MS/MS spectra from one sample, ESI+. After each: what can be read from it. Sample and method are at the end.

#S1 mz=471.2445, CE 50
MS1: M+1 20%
55.054	84	C4H7+
69.070	43	C5H9+
70.065	85	C4H8N+
72.081	999	C4H10N+
84.044	227	C4H6NO+
86.096	297	C5H12N+
102.055	60	C4H8NO2+
129.066	30
130.050	69	C5H8NO3+
148.060	189	C5H10NO4+
197.128	76	C10H17N2O2+
247.130	28
Which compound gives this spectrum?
Composition C21H35N4O8+; not identified further. Confidence 0.90. Elutes at 177 s.

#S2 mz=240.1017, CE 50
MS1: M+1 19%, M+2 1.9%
129.070	11	C10H9+
141.070	9	C11H9+ (C4H5NO2 lost)
157.065	45	C11H9O+ (C4H5NO lost)
166.065	6	C12H8N+ (C3H6O2 lost)
167.072	12	C12H9N+•
168.080	17	C12H10N+ (C3H4O2 lost)
184.076	8	C12H10NO+ (C3H4O lost)
194.096	12	C14H12N+ (CH2O2 lost)
196.112	54	C14H14N+ (CO2 lost)
212.071	35	C13H10NO2+ (C2H4 lost)
212.107	42	C14H14NO+ (CO lost)
230.082	7
240.102	999	C15H14NO2+ (precursor)
Best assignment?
Composition C15H14NO2+; not identified further. Confidence 0.99. Elutes at 177 s.

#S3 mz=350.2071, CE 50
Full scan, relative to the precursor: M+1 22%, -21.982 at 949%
56.050	20
72.081	55	C4H10N+
74.060	29
86.096	49	C5H12N+
101.071	23
120.081	999	C8H10N+
173.128	74	C8H17N2O2+
191.118	136	C11H15N2O+
251.137	28
350.205	21	C18H28N3O4+ (precursor)
Best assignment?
Likely formula C18H27N3O4 ([M+H]+, ion C18H28N3O4+). Confidence 0.99. Elutes at 179 s.
Structure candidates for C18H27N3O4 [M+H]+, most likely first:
- Ala-Phe-Leu, CC(C)CC(NC(=O)C(Cc1ccccc1)NC(=O)C(C)N)C(=O)O (11%)
- Ala-Phe-Ile, CCC(C)C(NC(=O)C(Cc1ccccc1)NC(=O)C(C)N)C(=O)O (6%)
- none of these (83%)

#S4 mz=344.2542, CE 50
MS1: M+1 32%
70.065	235	C4H8N+
72.081	209	C4H10N+
86.096	999	C5H12N+
134.037	74
206.953	96
What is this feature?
Composition C17H34N3O4+; not identified further. Confidence 0.99. Elutes at 180 s.

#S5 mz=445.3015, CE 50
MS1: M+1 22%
55.054	32
69.070	36
70.065	22
72.081	487	C4H10N+
86.096	999	C5H12N+
120.066	24
199.181	189	C11H23N2O+
201.124	25
219.134	40
227.176	73	C12H23N2O2+
What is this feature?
Likely formula C21H40N4O6 ([M+H]+, ion C21H41N4O6+). Confidence 0.99. Elutes at 181 s.

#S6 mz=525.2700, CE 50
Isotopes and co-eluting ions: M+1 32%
70.065	999	C4H8N+
72.081	119	C4H10N+
91.054	20
127.087	27
136.075	222	C8H10NO+
235.145	34
263.139	175	C14H19N2O3+
Annotation?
Composition C28H37N4O6+; not identified further. Confidence 0.97. Elutes at 181 s.
Structure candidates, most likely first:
- CC(C)C(NC(=O)C(N)Cc1ccc(O)cc1)C(=O)N1CCCC1C(=O)NC(Cc1ccccc1)C(=O)O as [M+H]+ (in silico) (8%)
- Prolylyphenylalanine, O=C(O)C(Cc1ccccc1)NC(=O)C1CCCN1 as [2M+H]+ (4%)
- none of these (88%)

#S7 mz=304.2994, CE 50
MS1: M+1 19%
58.065	368	C3H8N+
91.054	999	C7H7+
98.060	35
120.081	35
200.109	21
212.237	235	C14H30N+ (C7H8 lost)
217.133	25
245.129	62
304.300	340	C21H38N+ (precursor)
What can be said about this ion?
Composition C21H38N+; not identified further. Class: Benzene and substituted derivatives. Confidence 1.00. Elutes at 187 s.

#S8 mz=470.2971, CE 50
70.065	999	C4H8N+
72.081	565	C4H10N+
84.045	77	C4H6NO+
84.081	130	C5H10N+
86.096	148	C5H12N+
127.087	687	C6H11N2O+
155.081	576	C7H11N2O2+
208.991	68
222.112	68	C12H16NO3+
226.157	68
254.149	115
264.087	68
Best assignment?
Likely formula C22H39N5O6 ([M+H]+, ion C22H40N5O6+). Class: Polypeptides. Confidence 0.99. Elutes at 188 s.
Structure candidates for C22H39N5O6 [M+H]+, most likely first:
- CC(C)C(NC(=O)C(NC(=O)C(NC(=O)C1CCCN1C(=O)CN)C(C)C)C(C)C)C(=O)O (in silico) (21%)
- none of these (79%)

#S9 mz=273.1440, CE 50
55.054	295	C4H7+
69.070	321	C5H9+
70.065	205	C4H8N+
72.080	171	C4H10N+
82.065	189	C5H8N+
86.096	202	C5H12N+
98.096	999	C6H12N+
112.112	483	C7H14N+
127.050	158	C5H7N2O2+
173.999	172
What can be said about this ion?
Ion formula probably C12H21N2O5+. Confidence 0.89. Elutes at 188 s.

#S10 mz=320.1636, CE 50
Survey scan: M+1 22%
56.049	557	C3H6N+
61.011	931	C2H5S+
84.080	330	C5H10N+
86.097	999	C5H12N+
104.053	636	C4H10NS+
172.115	799	C9H18NS+
217.137	600	C10H21N2OS+
261.881	232
Identity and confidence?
Likely formula C13H25N3O4S ([M+H]+, ion C13H26N3O4S+). Class: Carboxylic acids and derivatives. Confidence 0.98. Elutes at 190 s.
Structure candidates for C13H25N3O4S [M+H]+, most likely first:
- Met-Ile-Gly, CCC(C)C(NC(=O)C(N)CCSC)C(=O)NCC(=O)O (35%)
- Met-Leu-Gly, CSCCC(N)C(=O)NC(CC(C)C)C(=O)NCC(=O)O (8%)
- none of these (57%)

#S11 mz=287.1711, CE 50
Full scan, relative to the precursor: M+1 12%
55.054	29
57.070	401	C4H9+
60.055	94
70.065	999	C4H8N+
71.049	34	C4H7O+
71.068	23
72.081	117	C4H10N+
85.065	116	C5H9O+
112.087	162	C5H10N3+
114.103	34	C5H12N3+
115.087	60	C5H11N2O+
116.070	176	C5H10NO2+
130.097	28	C5H12N3O+
158.092	86	C6H12N3O2+
175.119	76	C6H15N4O2+
184.133	43	C10H18NO2+
227.140	26	C11H19N2O3+ (CH4N2O lost)
228.123	126	C11H18NO4+ (CH5N3 lost)
287.172	213	C12H23N4O4+ (precursor)
What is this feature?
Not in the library, but it fragments like Arg-C5:0 (CCCCC(=O)NC(CCCNC(=N)N)C(=O)O) offset by +27.9949 = +CO. Ion C12H23N4O4+, neutral C12H22N4O4. The formula is firmer than the structure. Elutes at 191 s.

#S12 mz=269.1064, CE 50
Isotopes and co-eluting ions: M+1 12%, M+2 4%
56.049	135	C3H6N+
61.011	76	C2H5S+
81.045	112	C4H5N2+
82.052	146
83.060	87	C4H7N2+
93.045	78	C5H5N2+
95.060	211	C5H7N2+
104.053	84	C4H10NS+
110.071	999	C5H8N3+
120.056	124	C6H6N3+
121.040	51	C6H5N2O+
148.087	322	C8H10N3+
165.077	144	C7H9N4O+
166.061	131	C7H8N3O2+
176.082	68	C9H10N3O+ (C2H7NOS lost)
193.074	45
193.108	239	C9H13N4O+ (C2H4OS lost)
196.090	108	C9H14N3S+ (C2H3NO2 lost)
221.103	357	C10H13N4O2+ (CH4S lost)
241.112	81	C10H17N4OS+ (CO lost)
252.080	73	C11H14N3O2S+ (NH3 lost)
269.107	435	C11H17N4O2S+ (precursor)
Which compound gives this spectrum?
Likely formula C11H16N4O2S ([M+H]+, ion C11H17N4O2S+). Class: Carboxylic acids and derivatives. Confidence 0.97. Elutes at 194 s.
Structure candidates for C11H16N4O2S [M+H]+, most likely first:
- CSCCC1NC(=O)C(Cc2cnc[nH]2)NC1=O (in silico) (17%)
- none of these (83%)

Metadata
Source: Escherichia coli
Acquired on: Thermo Orbitrap Exploris 240
Sample: dose: 4x MIC; strain: clinical isolate; material: culture supernatant; time: 2 h
Data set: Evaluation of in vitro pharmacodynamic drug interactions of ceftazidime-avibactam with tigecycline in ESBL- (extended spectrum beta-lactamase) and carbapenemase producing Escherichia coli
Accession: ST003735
